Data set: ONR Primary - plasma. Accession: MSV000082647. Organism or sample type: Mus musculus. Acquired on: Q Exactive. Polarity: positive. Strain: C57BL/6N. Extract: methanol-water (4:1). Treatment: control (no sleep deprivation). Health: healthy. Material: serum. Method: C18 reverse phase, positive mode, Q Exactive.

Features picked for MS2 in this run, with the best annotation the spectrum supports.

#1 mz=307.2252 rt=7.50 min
- [257.190, 1.00] (C18H25O+ loss of CH6O2)
- [275.200, 0.89] (C18H27O2+ loss of CH4O)
- [229.195, 0.59] (C17H25+ loss of C2H6O3)
- [307.228, 0.58] (C19H31O3+ (precursor))
- [187.112, 0.42]
- [81.070, 0.32] (C6H9+)
- [159.117, 0.32] (C12H15+)
- [95.085, 0.28] (C7H11+)
- [247.206, 0.24] (C17H27O+ loss of C2H4O2)
- [67.054, 0.17] (C5H7+)
- [109.101, 0.15] (C8H13+)
- [239.180, 0.15] (C18H23+ loss of CH8O3)
- [57.070, 0.13] (C4H9+)
- [173.133, 0.13] (C13H17+)
- [83.086, 0.12] (C6H11+)
- [93.070, 0.11] (C7H9+)
- [131.085, 0.11] (C10H11+)
- [121.101, 0.11] (C9H13+)
Result: The ion is C19H31O3+. (p = 1.00).
Chance of each structure for C19H30O3 [M+H]+: CCC=CCC1=C(CCCCCCCC(=O)OC)CCC1=O (in silico) 8% | CCCCC=CC1=C(CCCCCCC(=O)OC)C(=O)CC1 5% | CCCC=CC1=C(CCCCCCCC(=O)OC)C(=O)CC1 5% | other 82%

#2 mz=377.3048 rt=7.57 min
- [89.060, 1.00]
- [57.070, 0.47] (C4H9+)
- [111.044, 0.44] (C6H7O2+)
- [95.085, 0.42] (C7H11+)
- [359.293, 0.37] (C24H39O2+ loss of H2O)
- [335.239, 0.35]
- [71.086, 0.33] (C5H11+)
- [81.070, 0.32] (C6H9+)
- [133.086, 0.31]
- [377.302, 0.31] (C24H41O3+ (precursor))
- [109.101, 0.28] (C8H13+)
- [337.255, 0.23]
- [121.101, 0.22] (C9H13+)
- [85.101, 0.22] (C6H13+)
- [195.122, 0.21]
- [67.055, 0.20] (C5H7+)
- [93.070, 0.20] (C7H9+)
- [135.117, 0.16] (C10H15+)
Result: The ion is C24H41O3+. (p = 0.99)

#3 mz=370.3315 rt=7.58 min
- [200.237, 1.00] (C13H30N+)
- [352.321, 0.92] (C22H42NO2+ loss of H2O)
- [324.325, 0.22] (C21H42NO+ loss of CH2O2)
- [370.333, 0.12] (C22H44NO3+ (precursor))
- [107.085, 0.12] (C8H11+)
- [57.070, 0.08] (C4H9+)
- [125.096, 0.07] (C8H13O+)
- [353.325, 0.07]
- [198.222, 0.04] (C13H28N+)
- [153.091, 0.04]
- [135.080, 0.04]
- [91.057, 0.03]
- [71.086, 0.03]
- [201.241, 0.03]
- [329.207, 0.03]
- [254.113, 0.03]
- [95.085, 0.03]
Result: C22H44NO3+; most likely C22H43NO3 as [M+H]+. No structure assigned. Likely class: Fatty Acyls. (p = 0.96)

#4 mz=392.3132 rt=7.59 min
- [392.316, 1.00] (C22H43NNaO3+ (precursor))
- [95.086, 0.45] (C7H11+)
- [81.070, 0.42] (C6H9+)
- [121.101, 0.36] (C9H13+)
- [69.070, 0.28] (C5H9+)
- [93.070, 0.27] (C7H9+)
- [149.024, 0.26]
- [109.101, 0.25] (C8H13+)
- [97.101, 0.16] (C7H13+)
- [57.070, 0.16] (C4H9+)
- [83.086, 0.14] (C6H11+)
- [111.117, 0.13] (C8H15+)
- [67.055, 0.12] (C5H7+)
- [357.278, 0.11]
- [135.117, 0.11] (C10H15+)
- [347.295, 0.11]
- [375.287, 0.10] (C22H40NaO3+ loss of NH3)
- [71.086, 0.10] (C5H11+)
Result: C22H43NNaO3+; most likely C22H43NO3 as [M+Na]+. No structure assigned. Likely class: Fatty Acyls. Another ion of the same compound would help confirm this. (p = 0.91)

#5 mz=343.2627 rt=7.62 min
- [343.264, 1.00] (C23H35O2+ (precursor))
- [159.117, 0.49] (C12H15+)
- [145.101, 0.49] (C11H13+)
- [131.086, 0.42] (C10H11+)
- [173.132, 0.41] (C13H17+)
- [81.070, 0.34] (C6H9+)
- [105.070, 0.31] (C8H9+)
- [133.101, 0.31] (C10H13+)
- [93.070, 0.25] (C7H9+)
- [117.070, 0.24] (C9H9+)
- [95.086, 0.23] (C7H11+)
- [135.117, 0.22] (C10H15+)
- [91.054, 0.21] (C7H7+)
- [147.116, 0.20] (C11H15+)
- [121.101, 0.20] (C9H13+)
- [67.055, 0.19] (C5H7+)
- [201.163, 0.19] (C15H21+)
- [119.086, 0.18] (C9H11+)
Result: The ion is C23H35O2+. (p = 1.00)

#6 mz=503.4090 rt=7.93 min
- [503.411, 1.00] (C32H55O4+ (precursor))
- [81.070, 0.29] (C6H9+)
- [95.086, 0.28] (C7H11+)
- [69.070, 0.23] (C5H9+)
- [119.086, 0.20] (C9H11+)
- [93.070, 0.20] (C7H9+)
- [337.167, 0.20]
- [83.086, 0.19] (C6H11+)
- [67.055, 0.19] (C5H7+)
- [57.070, 0.19] (C4H9+)
- [467.389, 0.17] (C32H51O2+ loss of 2 H2O)
- [175.148, 0.17] (C13H19+)
- [107.086, 0.16] (C8H11+)
- [133.101, 0.15] (C10H13+)
- [121.101, 0.15] (C9H13+)
- [335.167, 0.14]
- [109.101, 0.14] (C8H13+)
- [105.070, 0.14] (C8H9+)
Result: Level 3: related to the [M+H-H2O]+ ion of Panaxatriol, CC1(C)CCCC(C)(C2CCC3(C)C2C(O)CC2C4(C)CCC(O)C(C)(C)C4C(O)CC23C)O1, with +C2H4O (+44.0262 Da). 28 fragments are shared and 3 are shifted. Ion formula C32H55O4+. The link is tentative.

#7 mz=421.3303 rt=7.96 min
- [421.329, 1.00] (C26H45O4+ (precursor))
- [385.310, 0.71] (C26H41O2+ loss of 2 H2O)
- [361.310, 0.37] (C24H41O2+ loss of C2H4O2)
- [81.070, 0.33] (C6H9+)
- [403.318, 0.30]
- [95.086, 0.28] (C7H11+)
- [93.070, 0.22] (C7H9+)
- [121.101, 0.22] (C9H13+)
- [367.301, 0.20] (C26H39O+ loss of 3 H2O)
- [107.086, 0.17] (C8H11+)
- [67.055, 0.17] (C5H7+)
- [109.101, 0.17] (C8H13+)
- [69.070, 0.17] (C5H9+)
- [109.065, 0.16] (C7H9O+)
- [123.117, 0.15] (C9H15+)
- [131.085, 0.14] (C10H11+)
- [291.231, 0.14] (C19H31O2+)
- [375.327, 0.14] (C25H43O2+ loss of CH2O2)
Result: The ion is C26H45O4+. (p = 1.00)

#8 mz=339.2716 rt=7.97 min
- [339.272, 1.00] (C21H39OS+ (precursor))
- [95.086, 0.20] (C7H11+)
- [81.070, 0.17] (C6H9+)
- [109.101, 0.17] (C8H13+)
- [69.070, 0.14] (C5H9+)
- [83.086, 0.14] (C6H11+)
- [97.101, 0.11] (C7H13+)
- [123.117, 0.11] (C9H15+)
- [121.101, 0.10] (C9H13+)
- [135.117, 0.09] (C10H15+)
- [149.132, 0.08] (C11H17+)
- [57.070, 0.07] (C4H9+)
- [107.085, 0.06] (C8H11+)
- [67.055, 0.06] (C5H7+)
- [111.117, 0.06] (C8H15+)
- [93.037, 0.06] (C3H9OS+)
- [137.132, 0.06] (C10H17+)
- [93.070, 0.05] (C7H9+)
Result: Precursor ion composition C21H39OS+; no structure assigned.

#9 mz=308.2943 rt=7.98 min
- [95.086, 1.00] (C7H11+)
- [291.268, 0.87] (C20H35O+ loss of NH3)
- [81.070, 0.82] (C6H9+)
- [308.294, 0.67] (C20H38NO+ (precursor))
- [109.101, 0.62] (C8H13+)
- [69.070, 0.60] (C5H9+)
- [83.086, 0.60] (C6H11+)
- [97.101, 0.56] (C7H13+)
- [273.258, 0.53] (C20H33+ loss of H2O + NH3)
- [67.055, 0.37] (C5H7+)
- [123.117, 0.37] (C9H15+)
- [121.101, 0.34] (C9H13+)
- [135.117, 0.29] (C10H15+)
- [55.055, 0.27] (C4H7+)
- [57.070, 0.24] (C4H9+)
- [107.086, 0.22] (C8H11+)
- [111.117, 0.21] (C8H15+)
- [133.101, 0.21] (C10H13+)
Result: The ion is C20H38NO+. (p = 0.99)

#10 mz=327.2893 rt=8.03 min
- [327.288, 1.00] (C20H39O3+ (precursor))
- [57.070, 0.87] (C4H9+)
- [71.086, 0.66] (C5H11+)
- [95.086, 0.62] (C7H11+)
- [81.070, 0.46] (C6H9+)
- [83.086, 0.41] (C6H11+)
- [85.101, 0.39] (C6H13+)
- [109.101, 0.38] (C8H13+)
- [97.101, 0.36] (C7H13+)
- [69.070, 0.33] (C5H9+)
- [57.034, 0.28] (C3H5O+)
- [285.298, 0.25]
- [123.117, 0.20] (C9H15+)
- [67.055, 0.17] (C5H7+)
- [55.055, 0.14] (C4H7+)
- [111.117, 0.14] (C8H15+)
- [137.132, 0.11] (C10H17+)
- [271.263, 0.07] (C17H35O2+ loss of C3H4O)
Result: The ion is C20H39O3+. Likely class: Glycerolipids. (p = 1.00)

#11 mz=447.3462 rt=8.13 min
- [447.345, 1.00] (C28H47O4+ (precursor))
- [411.324, 0.30] (C28H43O2+ loss of 2 H2O)
- [81.070, 0.18] (C6H9+)
- [95.085, 0.17] (C7H11+)
- [429.337, 0.17] (C28H45O3+ loss of H2O)
- [119.086, 0.16] (C9H11+)
- [370.190, 0.13]
- [145.101, 0.12] (C11H13+)
- [109.101, 0.12] (C8H13+)
- [147.117, 0.12] (C11H15+)
- [121.101, 0.12] (C9H13+)
- [69.070, 0.11] (C5H9+)
- [55.055, 0.11] (C4H7+)
- [133.101, 0.10] (C10H13+)
- [57.070, 0.10] (C4H9+)
- [105.070, 0.09] (C8H9+)
- [67.054, 0.09] (C5H7+)
- [83.085, 0.09] (C6H11+)
Result: The ion is C28H47O4+. (p = 0.98)

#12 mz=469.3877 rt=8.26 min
- [415.358, 1.00] (C28H47O2+ loss of 3 H2O)
- [83.086, 0.80] (C6H11+)
- [95.085, 0.78] (C7H11+)
- [85.028, 0.71] (C4H5O2+)
- [81.070, 0.64] (C6H9+)
- [97.101, 0.58] (C7H13+)
- [69.070, 0.56] (C5H9+)
- [109.101, 0.55] (C8H13+)
- [57.070, 0.44] (C4H9+)
- [135.117, 0.34] (C10H15+)
- [433.366, 0.34] (C28H49O3+ loss of 2 H2O)
- [133.101, 0.30] (C10H13+)
- [93.070, 0.30] (C7H9+)
- [71.086, 0.30] (C5H11+)
- [123.117, 0.30] (C9H15+)
- [121.101, 0.30] (C9H13+)
- [119.085, 0.28] (C9H11+)
- [107.086, 0.27] (C8H11+)
Result: C28H53O5+ fits the precursor and fragments; [M+H]+ of C28H52O5. Structure not assigned.

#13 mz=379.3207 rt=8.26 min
- [95.085, 1.00] (C7H11+)
- [81.070, 0.95] (C6H9+)
- [339.272, 0.83]
- [343.264, 0.77]
- [121.101, 0.69] (C9H13+)
- [135.117, 0.65] (C10H15+)
- [83.086, 0.60] (C6H11+)
- [67.055, 0.60] (C5H7+)
- [109.101, 0.56] (C8H13+)
- [69.070, 0.51] (C5H9+)
- [93.070, 0.43] (C7H9+)
- [97.101, 0.40] (C7H13+)
- [361.310, 0.36] (C24H41O2+ loss of H2O)
- [123.117, 0.35] (C9H15+)
- [57.070, 0.34] (C4H9+)
- [149.132, 0.32] (C11H17+)
- [107.086, 0.31] (C8H11+)
- [71.086, 0.30] (C5H11+)
Result: The ion is C24H43O3+. (p = 0.99)

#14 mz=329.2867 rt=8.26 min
- [329.287, 1.00] (C20H41OS+ (precursor))
- [69.070, 0.32] (C5H9+)
- [57.070, 0.27] (C4H9+)
- [83.086, 0.26] (C6H11+)
- [71.086, 0.20] (C5H11+)
- [97.101, 0.20] (C7H13+)
- [85.101, 0.12] (C6H13+)
- [111.116, 0.12] (C8H15+)
- [77.006, 0.09] (C2H5OS+)
- [95.085, 0.09] (C7H11+)
- [55.055, 0.09] (C4H7+)
- [81.070, 0.08] (C6H9+)
- [67.054, 0.07] (C5H7+)
- [109.101, 0.06] (C8H13+)
- [62.990, 0.06] (CH3OS+)
- [125.133, 0.03] (C9H17+)
- [101.042, 0.02] (C5H9S+)
- [115.057, 0.02] (C6H11S+)
Result: Formula C20H40OS ([M+H]+), rings plus double bonds: 1. No structure assigned.

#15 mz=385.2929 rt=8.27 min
- [69.034, 1.00] (C4H5O+)
- [95.086, 0.88] (C7H11+)
- [57.070, 0.87] (C4H9+)
- [71.086, 0.77] (C5H11+)
- [109.101, 0.67] (C8H13+)
- [85.101, 0.62] (C6H13+)
- [83.086, 0.62] (C6H11+)
- [92.053, 0.53]
- [81.070, 0.52] (C6H9+)
- [129.055, 0.27] (C6H9O3+)
- [83.049, 0.24] (C5H7O+)
- [97.101, 0.22] (C7H13+)
- [69.070, 0.21] (C5H9+)
- [119.085, 0.21] (C9H11+)
- [105.070, 0.20] (C8H9+)
- [131.085, 0.19] (C10H11+)
- [123.116, 0.18] (C9H15+)
- [239.237, 0.17] (C16H31O+)
Result: The ion is C22H41O5+. (p = 1.00).
Chance of each structure for C22H42O6 [M+H-H2O]+: Span 40, CCCCCCCCCCCCCCCC(=O)OCC(O)C1OCC(O)C1O 30% | other 70%

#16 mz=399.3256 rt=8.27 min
- [399.327, 1.00] (C27H43O2+ (precursor))
- [353.320, 0.95] (C26H41+ loss of CH2O2)
- [95.086, 0.71] (C7H11+)
- [109.101, 0.57] (C8H13+)
- [159.117, 0.53] (C12H15+)
- [147.117, 0.50] (C11H15+)
- [81.070, 0.45] (C6H9+)
- [121.966, 0.43]
- [381.315, 0.43] (C27H41O+ loss of H2O)
- [107.085, 0.42] (C8H11+)
- [145.101, 0.40] (C11H13+)
- [144.982, 0.39]
- [105.070, 0.33] (C8H9+)
- [57.070, 0.33] (C4H9+)
- [71.086, 0.32] (C5H11+)
- [121.101, 0.27] (C9H13+)
- [161.132, 0.27] (C12H17+)
- [69.070, 0.24] (C5H9+)
Result: The ion is C27H43O2+. (p = 1.00)

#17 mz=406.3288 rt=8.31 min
- [360.324, 1.00] (C22H43NNaO+ loss of CH2O2)
- [406.329, 0.92] (C23H45NNaO3+ (precursor))
- [89.060, 0.10]
- [365.288, 0.10]
- [361.328, 0.09]
- [95.085, 0.08] (C7H11+)
- [57.070, 0.07] (C4H9+)
- [71.086, 0.07] (C5H11+)
- [133.086, 0.03]
- [69.070, 0.03]
- [81.070, 0.02]
- [97.101, 0.02]
- [85.101, 0.02]
- [67.055, 0.02]
- [107.086, 0.02]
- [109.101, 0.02]
Result: The ion is C23H45NNaO3+. Another ion of the same compound would help confirm this. (p = 0.94)

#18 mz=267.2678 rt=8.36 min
- [57.070, 1.00] (C4H9+)
- [95.085, 0.75] (C7H11+)
- [71.086, 0.70] (C5H11+)
- [81.070, 0.54] (C6H9+)
- [85.101, 0.41] (C6H13+)
- [67.055, 0.36] (C5H7+)
- [109.101, 0.35] (C8H13+)
- [83.086, 0.31] (C6H11+)
- [69.070, 0.28] (C5H9+)
- [97.101, 0.27] (C7H13+)
- [55.055, 0.19] (C4H7+)
- [123.117, 0.12] (C9H15+)
- [111.117, 0.09] (C8H15+)
- [96.089, 0.06]
- [85.065, 0.05] (C5H9O+)
- [136.120, 0.04]
- [93.070, 0.04] (C7H9+)
- [82.073, 0.04]
Result: The ion is C18H35O+. Likely class: Fatty Acyls. (p = 1.00)

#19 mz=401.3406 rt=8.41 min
- [105.070, 1.00] (C8H9+)
- [131.086, 0.67] (C10H11+)
- [81.070, 0.38] (C6H9+)
- [401.344, 0.37] (C27H45O2+ (precursor))
- [121.101, 0.21] (C9H13+)
- [361.252, 0.18]
- [95.085, 0.16] (C7H11+)
- [171.117, 0.16] (C13H15+)
- [133.101, 0.16] (C10H13+)
- [143.085, 0.16] (C11H11+)
- [119.086, 0.15] (C9H11+)
- [145.101, 0.14] (C11H13+)
- [183.117, 0.14] (C14H15+)
- [211.148, 0.14] (C16H19+)
- [109.101, 0.14] (C8H13+)
- [155.086, 0.14] (C12H11+)
- [67.054, 0.14] (C5H7+)
- [57.070, 0.13] (C4H9+)
Result: The ion is C27H45O2+. (p = 0.98).
Chance of each structure for C27H44O2 [M+H]+: alfacalcidol, C=C1C(=CC=C2CCCC3(C)C2CCC3C(C)CCCC(C)C)CC(O)CC1O 24% | 7-Oxocholesterol, CC(C)CCCC(C)C1CCC2C3C(=O)C=C4CC(O)CCC4(C)C3CCC12C 5% | other 71%

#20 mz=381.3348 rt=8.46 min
- [95.085, 1.00] (C7H11+)
- [81.070, 0.90] (C6H9+)
- [83.086, 0.70] (C6H11+)
- [57.070, 0.64] (C4H9+)
- [69.070, 0.57] (C5H9+)
- [109.101, 0.53] (C8H13+)
- [71.086, 0.52] (C5H11+)
- [121.101, 0.51] (C9H13+)
- [135.117, 0.48] (C10H15+)
- [97.101, 0.45] (C7H13+)
- [67.055, 0.44] (C5H7+)
- [85.101, 0.36] (C6H13+)
- [381.330, 0.31]
- [123.117, 0.31] (C9H15+)
- [107.086, 0.26] (C8H11+)
- [93.070, 0.26] (C7H9+)
- [55.055, 0.24] (C4H7+)
- [149.133, 0.23] (C11H17+)
Result: Level 3: related to FA 22:1, with +C2H2O (+42.0106 Da). (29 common, 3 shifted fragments) So [M+H]+ of C24H44O3.

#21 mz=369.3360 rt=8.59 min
- [95.086, 1.00] (C7H11+)
- [97.101, 0.64] (C7H13+)
- [109.101, 0.62] (C8H13+)
- [83.086, 0.59] (C6H11+)
- [81.070, 0.56] (C6H9+)
- [69.070, 0.39] (C5H9+)
- [123.117, 0.32] (C9H15+)
- [67.055, 0.26] (C5H7+)
- [57.070, 0.22] (C4H9+)
- [111.117, 0.22] (C8H15+)
- [55.055, 0.11] (C4H7+)
- [71.086, 0.10] (C5H11+)
- [333.316, 0.09] (C23H41O+ loss of 2 H2O)
- [149.133, 0.08] (C11H17+)
- [85.101, 0.08] (C6H13+)
- [329.287, 0.07]
- [151.148, 0.07] (C11H19+)
- [137.133, 0.06] (C10H17+)
Result: The ion is C23H45O3+. (p = 1.00)

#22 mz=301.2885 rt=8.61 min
- [301.288, 1.00] (C22H37+ (precursor))
- [121.101, 0.32] (C9H13+)
- [95.085, 0.31] (C7H11+)
- [161.132, 0.28] (C12H17+)
- [133.101, 0.27] (C10H13+)
- [119.085, 0.27] (C9H11+)
- [147.117, 0.25] (C11H15+)
- [109.101, 0.25] (C8H13+)
- [81.070, 0.24] (C6H9+)
- [135.116, 0.23] (C10H15+)
- [67.055, 0.11] (C5H7+)
- [105.070, 0.10] (C8H9+)
- [93.070, 0.10] (C7H9+)
- [175.148, 0.10] (C13H19+)
- [123.116, 0.09] (C9H15+)
- [219.210, 0.09] (C16H27+ loss of C6H10)
- [69.070, 0.09] (C5H9+)
- [189.164, 0.09] (C14H21+)
Result: The ion is C22H37+. (p = 0.97)

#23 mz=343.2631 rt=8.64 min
- [343.263, 1.00] (C23H35O2+ (precursor))
- [311.237, 0.25] (C22H31O+ loss of CH4O)
- [121.101, 0.25] (C9H13+)
- [81.070, 0.24] (C6H9+)
- [131.085, 0.21] (C10H11+)
- [133.101, 0.21] (C10H13+)
- [161.132, 0.20] (C12H17+)
- [119.085, 0.19] (C9H11+)
- [159.117, 0.18] (C12H15+)
- [147.117, 0.18] (C11H15+)
- [145.101, 0.18] (C11H13+)
- [95.086, 0.18] (C7H11+)
- [93.070, 0.17] (C7H9+)
- [109.101, 0.17] (C8H13+)
- [67.055, 0.17] (C5H7+)
- [173.133, 0.16] (C13H17+)
- [107.085, 0.16] (C8H11+)
- [269.226, 0.16] (C20H29+ loss of C3H6O2)
Result: The ion is C23H35O2+. Likely class: Fatty Acyls. (p = 1.00)

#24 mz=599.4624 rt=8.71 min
- [599.462, 1.00] (C33H63N2O7+ (precursor))
- [59.050, 0.54] (C3H7O+)
- [95.085, 0.46] (C7H11+)
- [313.273, 0.46] (C19H37O3+)
- [91.054, 0.40] (C7H7+)
- [81.070, 0.38] (C6H9+)
- [57.070, 0.36] (C4H9+)
- [71.086, 0.32] (C5H11+)
- [67.055, 0.30] (C5H7+)
- [109.101, 0.22] (C8H13+)
- [119.086, 0.22] (C9H11+)
- [85.101, 0.18] (C6H13+)
- [69.070, 0.17] (C5H9+)
- [105.070, 0.17] (C8H9+)
- [93.070, 0.16] (C7H9+)
- [55.055, 0.10] (C4H7+)
- [83.086, 0.10] (C6H11+)
- [581.453, 0.08] (C33H61N2O6+ loss of H2O)
Result: Best formula C33H62N2O7 as [M+H]+; not identified further.

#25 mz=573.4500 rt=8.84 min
- [573.449, 1.00] (C36H61O5+ (precursor))
- [555.440, 0.22] (C36H59O4+ loss of H2O)
- [81.070, 0.16] (C6H9+)
- [97.101, 0.14] (C7H13+)
- [125.096, 0.11] (C8H13O+)
- [95.086, 0.11] (C7H11+)
- [67.055, 0.10] (C5H7+)
- [107.086, 0.10] (C8H11+)
- [69.070, 0.10] (C5H9+)
- [93.070, 0.09] (C7H9+)
- [55.055, 0.08] (C4H7+)
- [109.101, 0.07] (C8H13+)
- [121.101, 0.07] (C9H13+)
- [83.086, 0.07] (C6H11+)
- [147.117, 0.07] (C11H15+)
- [57.070, 0.06] (C4H9+)
- [119.086, 0.06] (C9H11+)
- [79.055, 0.06] (C6H7+)
Result: Ion formula probably C36H61O5+. Another ion of the same compound would help confirm this. (p = 0.58)

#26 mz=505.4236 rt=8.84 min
- [505.429, 1.00] (C32H57O4+ (precursor))
- [81.070, 0.36] (C6H9+)
- [95.085, 0.33] (C7H11+)
- [67.055, 0.29] (C5H7+)
- [469.404, 0.23] (C32H53O2+ loss of 2 H2O)
- [109.101, 0.23] (C8H13+)
- [121.101, 0.21] (C9H13+)
- [69.070, 0.16] (C5H9+)
- [135.117, 0.15] (C10H15+)
- [487.415, 0.14] (C32H55O3+ loss of H2O)
- [123.117, 0.14] (C9H15+)
- [107.086, 0.14] (C8H11+)
- [93.070, 0.14] (C7H9+)
- [83.086, 0.14] (C6H11+)
- [131.086, 0.14] (C10H11+)
- [71.086, 0.13]
- [97.101, 0.08] (C7H13+)
- [55.055, 0.08] (C4H7+)
Result: Level 3: related to the [M+H]+ ion of Panaxadiol, CC1(C)CCCC(C)(C2CCC3(C)C2C(O)CC2C4(C)CCC(O)C(C)(C)C4CCC23C)O1, with +C2H4O (+44.0262 Da). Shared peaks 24, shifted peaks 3. So [M+H]+ of C32H56O4. Treat the relationship as a lead only.

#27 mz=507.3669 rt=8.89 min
- [81.070, 1.00] (C6H9+)
- [95.085, 0.90] (C7H11+)
- [163.112, 0.87] (C11H15O+)
- [93.070, 0.79] (C7H9+)
- [227.127, 0.75] (C12H19O4+)
- [121.101, 0.70] (C9H13+)
- [67.054, 0.65] (C5H7+)
- [135.117, 0.64] (C10H15+)
- [107.085, 0.46] (C8H11+)
- [79.054, 0.46] (C6H7+)
- [145.101, 0.45] (C11H13+)
- [489.356, 0.42] (C30H49O5+ loss of H2O)
- [119.086, 0.42] (C9H11+)
- [471.347, 0.42] (C30H47O4+ loss of 2 H2O)
- [109.101, 0.39] (C8H13+)
- [507.367, 0.38] (C30H51O6+ (precursor))
- [107.049, 0.37] (C7H7O+)
- [91.054, 0.31] (C7H7+)
Result: The ion is C30H51O6+. (p = 0.99)

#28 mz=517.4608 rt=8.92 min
- [95.085, 1.00] (C7H11+)
- [81.070, 0.63] (C6H9+)
- [109.101, 0.45] (C8H13+)
- [67.054, 0.41] (C5H7+)
- [499.453, 0.38]
- [517.459, 0.33] (C34H61O3+ (precursor))
- [83.086, 0.30] (C6H11+)
- [121.101, 0.30] (C9H13+)
- [107.086, 0.26] (C8H11+)
- [57.070, 0.25] (C4H9+)
- [93.070, 0.23] (C7H9+)
- [133.101, 0.22] (C10H13+)
- [69.070, 0.22] (C5H9+)
- [119.086, 0.20] (C9H11+)
- [135.116, 0.20] (C10H15+)
- [97.101, 0.20] (C7H13+)
- [123.117, 0.12] (C9H15+)
- [137.132, 0.10] (C10H17+)
Result: Ion formula probably C34H61O3+. (p = 0.54).
Chance of each structure for C34H62O4 [M+H-H2O]+: 16-[(9Z,12Z)-octadeca-9,12-dienoyl]oxyhexadecanoic acid, CCCCCC=CCC=CCCCCCCCC(=O)OCCCCCCCCCCCCCCCC(=O)O 26% | CCCCCCC=CCCCCCCCC(=O)OC(CC=CCCCCCCCC(=O)O)CCCCCC 4% | 3-[(9Z,12Z)-octadeca-9,12-dienoyl]oxyhexadecanoic acid, CCCCCC=CCC=CCCCCCCCC(=O)OC(CCCCCCCCCCCCC)CC(=O)O 4% | other 66%

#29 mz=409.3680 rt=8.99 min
- [95.085, 1.00] (C7H11+)
- [81.070, 0.83] (C6H9+)
- [57.070, 0.49] (C4H9+)
- [97.101, 0.49] (C7H13+)
- [109.101, 0.46] (C8H13+)
- [83.085, 0.41] (C6H11+)
- [69.070, 0.41] (C5H9+)
- [67.055, 0.41] (C5H7+)
- [121.101, 0.41] (C9H13+)
- [71.086, 0.39] (C5H11+)
- [85.101, 0.36] (C6H13+)
- [135.117, 0.36] (C10H15+)
- [107.086, 0.29] (C8H11+)
- [149.133, 0.24] (C11H17+)
- [123.117, 0.23] (C9H15+)
- [55.055, 0.23] (C4H7+)
- [111.117, 0.14] (C8H15+)
- [163.148, 0.12] (C12H19+)
Result: The ion is C26H49O3+. (p = 0.98)
